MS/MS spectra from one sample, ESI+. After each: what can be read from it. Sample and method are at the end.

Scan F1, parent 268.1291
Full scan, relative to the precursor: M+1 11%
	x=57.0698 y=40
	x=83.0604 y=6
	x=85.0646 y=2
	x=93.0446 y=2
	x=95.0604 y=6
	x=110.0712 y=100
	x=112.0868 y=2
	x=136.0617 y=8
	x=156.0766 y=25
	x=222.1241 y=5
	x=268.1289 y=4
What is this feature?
C12H18N3O4+; most likely C12H17N3O4 as [M+H]+. No structure assigned. (p = 0.99). Retention time: 2.7 min. CE 50.
Peak assignments: 57.0698 C4H9+; 83.0604 C4H7N2+; 95.0604 C5H7N2+; 110.0712 C5H8N3+; 156.0766 C6H10N3O2+; 222.1241 C11H16N3O2+ loss of CH2O2; 268.1289 C12H18N3O4+ precursor

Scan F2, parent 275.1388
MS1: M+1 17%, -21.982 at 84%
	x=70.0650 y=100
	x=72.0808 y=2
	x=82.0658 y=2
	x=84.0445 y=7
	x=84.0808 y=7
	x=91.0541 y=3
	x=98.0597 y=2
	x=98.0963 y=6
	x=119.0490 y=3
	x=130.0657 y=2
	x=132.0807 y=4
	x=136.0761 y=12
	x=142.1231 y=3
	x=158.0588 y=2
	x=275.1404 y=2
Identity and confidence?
C15H19N2O3+; most likely C15H18N2O3 as [M+H]+. No structure assigned. (p = 0.74). Retention time: 2.7 min. CE 50.
Peak assignments: 70.0650 C4H8N+; 84.0445 C4H6NO+; 84.0808 C5H10N+; 98.0963 C6H12N+; 132.0807 C9H10N+; 136.0761 C8H10NO+; 275.1404 C15H19N2O3+ precursor
Ranked candidates for C15H18N2O3 [M+H]+: O=C1NC(Cc2ccc(O)cc2)C(=O)N2CCCCC12: 41%; O=C1CC2CCCN2C(=O)C(Cc2ccc(O)cc2)N1 (in silico): 3%; CN1C(=O)C2CCCN2C(=O)C1Cc1ccc(O)cc1 (in silico): 3%; not listed: 53%

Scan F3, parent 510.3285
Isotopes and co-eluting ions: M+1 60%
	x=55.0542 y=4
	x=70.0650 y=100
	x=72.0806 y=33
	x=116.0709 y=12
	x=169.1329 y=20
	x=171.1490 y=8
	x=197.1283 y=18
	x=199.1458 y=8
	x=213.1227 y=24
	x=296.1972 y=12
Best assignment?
C25H44N5O6+; most likely C25H43N5O6 as [M+H]+. No structure assigned. (p = 0.99). Retention time: 2.7 min. CE 50.
Peak assignments: 70.0650 C4H8N+; 72.0806 C4H10N+; 116.0709 C5H10NO2+; 169.1329 C9H17N2O+; 171.1490 C9H19N2O+; 197.1283 C10H17N2O2+; 213.1227 C10H17N2O3+; 296.1972 C15H26N3O3+
Ranked candidates for C25H43N5O6 [M+H]+: CC(C)C(N)C(=O)NC(C(=O)NC(C(=O)N1CCCC1C(=O)N1CCCC1C(=O)O)C(C)C)C(C)C: 53%; not listed: 47%

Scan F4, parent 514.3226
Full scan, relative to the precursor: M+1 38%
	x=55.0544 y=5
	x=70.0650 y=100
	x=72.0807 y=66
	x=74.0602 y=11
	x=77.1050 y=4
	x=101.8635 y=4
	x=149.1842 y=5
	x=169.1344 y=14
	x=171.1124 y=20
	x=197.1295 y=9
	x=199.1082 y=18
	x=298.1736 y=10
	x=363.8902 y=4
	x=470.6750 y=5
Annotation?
C24H44N5O7+; most likely C24H43N5O7 as [M+H]+. No structure assigned. Class: Polypeptides. (p = 0.98). Retention time: 2.7 min. CE 50.
Peak assignments: 55.0544 C4H7+; 70.0650 C4H8N+; 72.0807 C4H10N+; 74.0602 C3H8NO+; 171.1124 C8H15N2O2+; 199.1082 C9H15N2O3+
Ranked candidates for C24H43N5O7 [M+H]+: CC(C)C(NC(=O)C(NC(=O)C(NC(=O)C1CCCN1C(=O)C(N)C(C)O)C(C)C)C(C)C)C(=O)O (in silico): 22%; not listed: 78%

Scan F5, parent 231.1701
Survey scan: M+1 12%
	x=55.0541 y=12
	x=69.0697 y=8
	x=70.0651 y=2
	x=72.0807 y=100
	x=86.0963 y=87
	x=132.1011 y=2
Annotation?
Putatively ValylIsoleucine (C11H22N2O3, [M+H]+): CCC(C)C(NC(=O)C(N)C(C)C)C(=O)O Isomers are not excluded. Retention time: 2.7 min. CE 50.
Peak assignments: 55.0541 C4H7+; 70.0651 C4H8N+; 72.0807 C4H10N+; 86.0963 C5H12N+; 132.1011 C6H14NO2+ loss of C5H9NO

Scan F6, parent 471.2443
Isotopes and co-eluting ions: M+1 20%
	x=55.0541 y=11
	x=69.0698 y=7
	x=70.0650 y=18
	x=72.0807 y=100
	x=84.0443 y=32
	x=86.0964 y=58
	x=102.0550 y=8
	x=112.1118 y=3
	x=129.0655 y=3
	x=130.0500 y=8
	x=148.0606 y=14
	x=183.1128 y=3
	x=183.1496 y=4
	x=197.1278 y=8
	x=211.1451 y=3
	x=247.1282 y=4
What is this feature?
The ion is C21H35N4O8+. (p = 0.90). Retention time: 2.7 min. CE 50.
Peak assignments: 55.0541 C4H7+; 69.0698 C5H9+; 70.0650 C4H8N+; 72.0807 C4H10N+; 84.0443 C4H6NO+; 86.0964 C5H12N+; 102.0550 C4H8NO2+; 130.0500 C5H8NO3+; 148.0606 C5H10NO4+; 183.1496 C10H19N2O+; 197.1278 C10H17N2O2+

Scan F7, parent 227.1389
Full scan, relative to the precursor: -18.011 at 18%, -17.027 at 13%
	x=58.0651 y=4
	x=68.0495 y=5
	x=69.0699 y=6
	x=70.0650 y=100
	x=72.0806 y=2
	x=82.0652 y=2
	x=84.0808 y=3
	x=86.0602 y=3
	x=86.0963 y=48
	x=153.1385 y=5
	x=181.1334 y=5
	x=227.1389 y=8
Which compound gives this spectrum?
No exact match. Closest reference: Pro-ile, CCC(C)C(NC(=O)C1CCCN1)C(=O)O ([M+H]+ 229.1547), shifted by -2.0157 (-H2). That gives C11H18N2O3 ([M+H]+). Treat the relationship as a lead only. Retention time: 2.7 min. CE 50.
Peak assignments: 68.0495 C4H6N+; 69.0699 C5H9+; 70.0650 C4H8N+; 72.0806 C4H10N+; 82.0652 C5H8N+; 84.0808 C5H10N+; 86.0963 C5H12N+; 181.1334 C10H17N2O+ loss of CH2O2; 227.1389 C11H19N2O3+ precursor

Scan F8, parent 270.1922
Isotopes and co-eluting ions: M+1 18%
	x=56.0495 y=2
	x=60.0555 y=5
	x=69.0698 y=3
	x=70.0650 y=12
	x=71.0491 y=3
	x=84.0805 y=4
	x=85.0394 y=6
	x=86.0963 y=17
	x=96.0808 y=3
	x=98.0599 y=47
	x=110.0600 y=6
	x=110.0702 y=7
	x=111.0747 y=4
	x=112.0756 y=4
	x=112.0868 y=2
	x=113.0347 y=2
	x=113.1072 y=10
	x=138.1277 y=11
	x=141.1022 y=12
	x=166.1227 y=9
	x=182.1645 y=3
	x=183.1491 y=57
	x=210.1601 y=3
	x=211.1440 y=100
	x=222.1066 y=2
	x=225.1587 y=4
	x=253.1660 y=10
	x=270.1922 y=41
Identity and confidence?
C12H24N5O2+; most likely C12H23N5O2 as [M+H]+. No structure assigned. (p = 0.99). Retention time: 2.7 min. CE 50.
Peak assignments: 70.0650 C4H8N+; 85.0394 C3H5N2O+; 86.0963 C5H12N+; 98.0599 C5H8NO+; 110.0600 C6H8NO+; 113.1072 C6H13N2+; 138.1277 C9H16N+; 141.1022 C7H13N2O+; 166.1227 C10H16NO+; 183.1491 C10H19N2O+ loss of C2H5N3O; 211.1440 C11H19N2O2+ loss of CH5N3; 253.1660 C12H21N4O2+ loss of NH3; 270.1922 C12H24N5O2+ precursor
Ranked candidates for C12H23N5O2 [M+H]+: cyclo(L-Leu-Arg), CC(C)CC1NC(=O)C(CCCNC(=N)N)NC1=O: 44%; CCC(C)C1NC(=O)C(CCCNC(=N)N)NC1=O (in silico): 7%; not listed: 49%

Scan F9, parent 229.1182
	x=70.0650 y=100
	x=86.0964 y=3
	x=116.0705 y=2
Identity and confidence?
C10H17N2O4+; most likely C10H16N2O4 as [M+H]+. No structure assigned. (p = 0.95). Retention time: 2.7 min. CE 50.
Peak assignments: 70.0650 C4H8N+

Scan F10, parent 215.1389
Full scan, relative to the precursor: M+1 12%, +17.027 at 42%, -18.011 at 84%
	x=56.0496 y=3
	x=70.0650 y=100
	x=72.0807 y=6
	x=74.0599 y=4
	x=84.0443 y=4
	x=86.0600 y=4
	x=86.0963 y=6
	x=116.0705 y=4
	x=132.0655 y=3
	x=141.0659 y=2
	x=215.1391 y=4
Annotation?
Level 3: C10H18N2O3 | [M+H]+ | H-Pro-Val-OH or isomer | CC(C)C(NC(=O)C1CCCN1)C(=O)O. Retention time: 2.7 min. CE 50.
Peak assignments: 70.0650 C4H8N+; 72.0807 C4H10N+; 74.0599 C3H8NO+; 84.0443 C4H6NO+; 86.0963 C5H12N+; 116.0705 C5H10NO2+ loss of C5H9NO; 215.1391 C10H19N2O3+ precursor

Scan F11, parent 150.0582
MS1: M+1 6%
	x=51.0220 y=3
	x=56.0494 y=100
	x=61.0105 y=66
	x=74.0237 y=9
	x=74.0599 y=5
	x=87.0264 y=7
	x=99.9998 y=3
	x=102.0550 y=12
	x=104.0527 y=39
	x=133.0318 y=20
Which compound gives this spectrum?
Putatively Methionine (C5H11NO2S, [M+H]+): CSCCC(N)C(=O)O. Retention time: 2.7 min. CE 50.
Peak assignments: 56.0494 C3H6N+ loss of C2H6O2S; 61.0105 C2H5S+ loss of C3H7NO2; 74.0237 C2H4NO2+ loss of C3H8S; 74.0599 C3H8NO+ loss of C2H4OS; 87.0264 C4H7S+ loss of CH5NO2; 102.0550 C4H8NO2+ loss of CH4S; 104.0527 C4H10NS+ loss of CH2O2; 133.0318 C5H9O2S+ loss of NH3

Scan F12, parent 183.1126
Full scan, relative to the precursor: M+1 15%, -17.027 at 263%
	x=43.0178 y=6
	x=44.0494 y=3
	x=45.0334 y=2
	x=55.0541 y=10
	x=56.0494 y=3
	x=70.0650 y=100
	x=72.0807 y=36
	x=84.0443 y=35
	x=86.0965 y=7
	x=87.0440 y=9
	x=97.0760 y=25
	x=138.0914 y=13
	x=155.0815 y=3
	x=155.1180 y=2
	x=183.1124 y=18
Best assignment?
The ion is C9H15N2O2+. (p = 0.97). Retention time: 2.7 min. CE 50.
Peak assignments: 43.0178 C2H3O+; 55.0541 C4H7+; 70.0650 C4H8N+; 72.0807 C4H10N+; 84.0443 C4H6NO+ loss of C5H9NO; 86.0965 C5H12N+ loss of C4H3NO2; 87.0440 C4H7O2+ loss of C5H8N2; 97.0760 C5H9N2+ loss of C4H6O2; 138.0914 C8H12NO+ loss of CH3NO; 183.1124 C9H15N2O2+ precursor

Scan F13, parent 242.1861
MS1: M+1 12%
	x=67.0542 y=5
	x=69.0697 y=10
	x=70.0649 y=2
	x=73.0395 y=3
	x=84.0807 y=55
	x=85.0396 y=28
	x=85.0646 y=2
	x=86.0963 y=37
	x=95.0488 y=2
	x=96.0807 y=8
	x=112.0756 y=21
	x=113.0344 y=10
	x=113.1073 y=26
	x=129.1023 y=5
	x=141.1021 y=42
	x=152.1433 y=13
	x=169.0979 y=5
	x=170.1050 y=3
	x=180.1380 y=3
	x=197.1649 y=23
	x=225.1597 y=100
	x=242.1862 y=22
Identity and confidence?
C12H24N3O2+; most likely C12H23N3O2 as [M+H]+. No structure assigned. (p = 0.74). Retention time: 2.7 min. CE 50.
Peak assignments: 67.0542 C5H7+; 69.0697 C5H9+; 84.0807 C5H10N+; 85.0396 C3H5N2O+; 86.0963 C5H12N+; 96.0807 C6H10N+; 112.0756 C6H10NO+; 113.0344 C4H5N2O2+; 113.1073 C6H13N2+; 129.1023 C6H13N2O+; 141.1021 C7H13N2O+; 152.1433 C10H18N+ loss of C2H6N2O2; 169.0979 C8H13N2O2+ loss of C4H11N; 197.1649 C11H21N2O+ loss of CH3NO; 225.1597 C12H21N2O2+ loss of NH3; 242.1862 C12H24N3O2+ precursor
Ranked candidates for C12H23N3O2 [M+H]+: 3-(4-aminobutyl)-6-(2-methylpropyl)piperazine-2,5-dione, CC(C)CC1NC(=O)C(CCCCN)NC1=O: 34%; 3-(4-aminobutyl)-6-[(2S)-butan-2-yl]piperazine-2,5-dione, CCC(C)C1NC(=O)C(CCCCN)NC1=O (in silico): 12%; not listed: 54%

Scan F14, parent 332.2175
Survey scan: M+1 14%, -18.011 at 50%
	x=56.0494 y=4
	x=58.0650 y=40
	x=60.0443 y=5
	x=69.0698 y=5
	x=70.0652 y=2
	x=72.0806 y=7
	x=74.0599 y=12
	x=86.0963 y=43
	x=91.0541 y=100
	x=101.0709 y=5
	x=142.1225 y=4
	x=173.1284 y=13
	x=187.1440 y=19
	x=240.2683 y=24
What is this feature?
C15H30N3O5+; most likely C15H29N3O5 as [M+H]+. No structure assigned. (p = 0.98). Retention time: 2.7 min. CE 50.
Peak assignments: 58.0650 C3H8N+; 60.0443 C2H6NO+; 69.0698 C5H9+; 72.0806 C4H10N+; 74.0599 C3H8NO+; 86.0963 C5H12N+; 91.0541 C7H7+; 101.0709 C4H9N2O+; 142.1225 C8H16NO+; 173.1284 C8H17N2O2+; 187.1440 C9H19N2O2+
Ranked candidates for C15H29N3O5 [M+H]+: Ile-Thr-Val, CCC(C)C(N)C(=O)NC(C(=O)NC(C(=O)O)C(C)C)C(C)O: 50%; Leu-Thr-Val, CC(C)CC(N)C(=O)NC(C(=O)NC(C(=O)O)C(C)C)C(C)O: 8%; not listed: 42%

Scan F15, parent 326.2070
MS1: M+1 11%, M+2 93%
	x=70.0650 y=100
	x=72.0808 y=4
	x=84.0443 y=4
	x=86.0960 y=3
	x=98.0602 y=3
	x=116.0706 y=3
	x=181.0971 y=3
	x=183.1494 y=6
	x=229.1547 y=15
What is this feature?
The ion is C16H28N3O4+. (p = 1.00). Retention time: 2.7 min. CE 50.
Peak assignments: 70.0650 C4H8N+; 72.0808 C4H10N+; 84.0443 C4H6NO+; 183.1494 C10H19N2O+; 229.1547 C11H21N2O3+ loss of C5H7NO

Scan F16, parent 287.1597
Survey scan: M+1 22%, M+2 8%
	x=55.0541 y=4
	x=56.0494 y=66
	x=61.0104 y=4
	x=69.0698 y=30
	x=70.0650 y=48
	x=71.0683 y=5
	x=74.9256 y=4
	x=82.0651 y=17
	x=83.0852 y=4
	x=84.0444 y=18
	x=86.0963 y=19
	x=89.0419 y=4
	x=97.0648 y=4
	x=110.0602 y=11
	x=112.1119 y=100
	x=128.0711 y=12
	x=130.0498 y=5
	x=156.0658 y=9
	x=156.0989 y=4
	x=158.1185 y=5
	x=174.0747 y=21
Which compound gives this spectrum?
The ion is C13H23N2O5+. (p = 0.92). Retention time: 2.7 min. CE 50.
Peak assignments: 55.0541 C4H7+; 56.0494 C3H6N+; 69.0698 C5H9+; 70.0650 C4H8N+; 82.0651 C5H8N+; 83.0852 C6H11+; 84.0444 C4H6NO+; 86.0963 C5H12N+; 110.0602 C6H8NO+; 112.1119 C7H14N+; 128.0711 C6H10NO2+; 130.0498 C5H8NO3+; 156.0658 C7H10NO3+

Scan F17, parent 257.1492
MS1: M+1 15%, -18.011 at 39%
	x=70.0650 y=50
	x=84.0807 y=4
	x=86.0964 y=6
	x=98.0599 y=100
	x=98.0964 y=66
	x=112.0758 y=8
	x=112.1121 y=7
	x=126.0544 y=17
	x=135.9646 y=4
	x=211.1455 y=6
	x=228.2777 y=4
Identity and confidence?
The ion is C12H21N2O4+. (p = 0.90). Retention time: 2.7 min. CE 50.
Peak assignments: 70.0650 C4H8N+; 84.0807 C5H10N+; 86.0964 C5H12N+; 98.0599 C5H8NO+; 98.0964 C6H12N+; 112.0758 C6H10NO+; 112.1121 C7H14N+; 126.0544 C6H8NO2+
Ranked candidates for C12H20N2O4 [M+H]+: CCC(C)C(NC(=O)C1CCCN1C=O)C(=O)O (in silico): 6%; CC(C)CC(NC(=O)C1CCCN1C=O)C(=O)O (in silico): 4%; not listed: 90%

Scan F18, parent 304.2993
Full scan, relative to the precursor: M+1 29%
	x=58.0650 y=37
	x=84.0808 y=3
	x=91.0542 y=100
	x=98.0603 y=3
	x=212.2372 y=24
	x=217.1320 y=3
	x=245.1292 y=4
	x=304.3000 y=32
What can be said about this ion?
Benzododecinium, CCCCCCCCCCCC[N+](C)(C)Cc1ccccc1 or a close isomer (C21H38N, [M]+). (p = 0.97). Retention time: 2.7 min. CE 50.
Peak assignments: 58.0650 C3H8N+; 91.0542 C7H7+; 212.2372 C14H30N+ loss of C7H8; 304.3000 C21H38N+ precursor
Ranked candidates for C21H38N [M]+: Benzododecinium, CCCCCCCCCCCC[N+](C)(C)Cc1ccccc1: 97%; not listed: 3%

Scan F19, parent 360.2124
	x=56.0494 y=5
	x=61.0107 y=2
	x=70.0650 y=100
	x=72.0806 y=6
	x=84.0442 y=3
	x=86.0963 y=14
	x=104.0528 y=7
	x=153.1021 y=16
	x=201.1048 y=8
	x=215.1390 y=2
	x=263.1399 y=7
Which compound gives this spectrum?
C16H30N3O6+; most likely C16H29N3O6 as [M+H]+. No structure assigned. (p = 0.92). Retention time: 2.7 min. CE 50.
Peak assignments: 56.0494 C3H6N+; 70.0650 C4H8N+; 72.0806 C4H10N+; 86.0963 C5H12N+; 153.1021 C8H13N2O+

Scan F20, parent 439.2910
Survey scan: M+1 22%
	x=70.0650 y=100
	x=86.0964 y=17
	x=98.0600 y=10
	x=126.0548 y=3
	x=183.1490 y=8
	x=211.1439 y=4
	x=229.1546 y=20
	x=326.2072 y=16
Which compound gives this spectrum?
C22H39N4O5+; most likely C22H38N4O5 as [M+H]+. No structure assigned. (p = 1.00). Retention time: 2.7 min. CE 50.
Peak assignments: 70.0650 C4H8N+; 86.0964 C5H12N+; 98.0600 C5H8NO+; 183.1490 C10H19N2O+; 229.1546 C11H21N2O3+; 326.2072 C16H28N3O4+
Ranked candidates for C22H38N4O5 [M+H]+: CC(C)CC(N)C(=O)N1CCCC1C(=O)N1CCCC1C(=O)NC(CC(C)C)C(=O)O: 4%; CCC(C)C(NC(=O)C1CCCN1C(=O)C1CCCN1C(=O)C(N)CC(C)C)C(=O)O (in silico): 4%; CCC(C)C(N)C(=O)N1CCCC1C(=O)N1CCCC1C(=O)NC(C(=O)O)C(C)CC (in silico): 3%; CCC(C)C(N)C(=O)N1CCCC1C(=O)N1CCCC1C(=O)NC(CC(C)C)C(=O)O (in silico): 3%; not listed: 86%

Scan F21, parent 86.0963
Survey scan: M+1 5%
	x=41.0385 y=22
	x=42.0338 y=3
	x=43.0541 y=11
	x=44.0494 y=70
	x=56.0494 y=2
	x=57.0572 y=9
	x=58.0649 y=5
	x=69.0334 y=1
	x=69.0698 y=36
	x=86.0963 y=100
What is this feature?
The ion is C5H12N+. May be an in-source fragment. (p = 1.00). Retention time: 2.7 min. CE 50.
Peak assignments: 41.0385 C3H5+ loss of C2H7N; 42.0338 C2H4N+ loss of C3H8; 43.0541 C3H7+ loss of C2H5N; 44.0494 C2H6N+ loss of C3H6; 58.0649 C3H8N+ loss of C2H4; 69.0698 C5H9+ loss of NH3; 86.0963 C5H12N+ precursor

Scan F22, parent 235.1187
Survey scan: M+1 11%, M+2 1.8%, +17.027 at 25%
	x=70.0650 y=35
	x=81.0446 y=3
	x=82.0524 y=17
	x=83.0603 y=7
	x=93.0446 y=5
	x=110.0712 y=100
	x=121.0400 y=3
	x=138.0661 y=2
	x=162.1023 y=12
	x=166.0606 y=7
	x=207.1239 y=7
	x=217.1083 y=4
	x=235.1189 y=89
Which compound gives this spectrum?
Level 2: Cyclo(his-pro) | C11H14N4O2 | [M+H]+ | O=C1NC(Cc2cnc[nH]2)C(=O)N2CCCC12. Retention time: 2.7 min. CE 50.
Peak assignments: 70.0650 C4H8N+; 81.0446 C4H5N2+; 83.0603 C4H7N2+; 93.0446 C5H5N2+; 110.0712 C5H8N3+; 121.0400 C6H5N2O+; 138.0661 C6H8N3O+ loss of C5H7NO; 162.1023 C9H12N3+ loss of C2H3NO2; 166.0606 C7H8N3O2+ loss of C4H7N; 207.1239 C10H15N4O+ loss of CO; 217.1083 C11H13N4O+ loss of H2O; 235.1189 C11H15N4O2+ precursor

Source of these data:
Sample origin: Escherichia coli
Acquired on: Thermo Orbitrap Exploris 240
Dose: 4x MIC
Material: culture supernatant
Strain: clinical isolate
Time: 2 h
Title: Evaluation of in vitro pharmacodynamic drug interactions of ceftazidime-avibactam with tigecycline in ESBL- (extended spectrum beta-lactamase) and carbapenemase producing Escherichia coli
